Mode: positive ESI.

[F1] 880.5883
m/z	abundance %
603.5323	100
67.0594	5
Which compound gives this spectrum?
phosphatidylinositol; PI 36:2; C45H83O13P; [M+NH4]+. Only the total of carbons and double bonds is known.
Annotated peaks: 603.5323 = C39H71O4+

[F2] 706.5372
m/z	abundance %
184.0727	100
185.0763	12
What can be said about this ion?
[M+H]+ of PC 30:0, C38H76NO8P.
Annotated peaks: 184.0727 = C5H15NO4P+

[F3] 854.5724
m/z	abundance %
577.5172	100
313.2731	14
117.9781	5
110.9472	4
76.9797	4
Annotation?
Level 3: PI 34:1 | C43H81O13P | [M+NH4]+.
Annotated peaks: 313.2731 = C19H37O3+; 577.5172 = C37H69O4+

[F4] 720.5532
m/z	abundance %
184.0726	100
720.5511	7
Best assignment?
C39H79NO8P+; most likely C39H78NO8P as [M+H]+. No structure assigned.
Annotated peaks: 184.0726 = C5H15NO4P+; 720.5511 = precursor

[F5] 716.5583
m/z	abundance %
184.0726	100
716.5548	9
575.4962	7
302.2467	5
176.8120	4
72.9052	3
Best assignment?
ether phosphatidylcholine; PC O-32:2; C40H78NO7P; [M+H]+.
Annotated peaks: 184.0726 = C5H15NO4P+; 302.2467 = C20H32NO+; 716.5548 = precursor

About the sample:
Species: Homo sapiens
Instrument: Thermo Q Exactive Orbitrap
Preparation in this study: Monophasic extraction of cell plates with butanol-methanol 1:1; reversed-phase Acquity CSH C18 (100 x 2.1 mm, 1.7 um) on Q Exactive Orbitrap, positive mode.
Strain: CWR22res
Extract: butanol-methanol 1:1
Material: prostate cancer cells
Genotype: empty vector control
This injection: condition: CWR22res_EV
Data set: THEM6-mediated lipid remodelling sustains stress resistance in cancer (Part 3)
Repository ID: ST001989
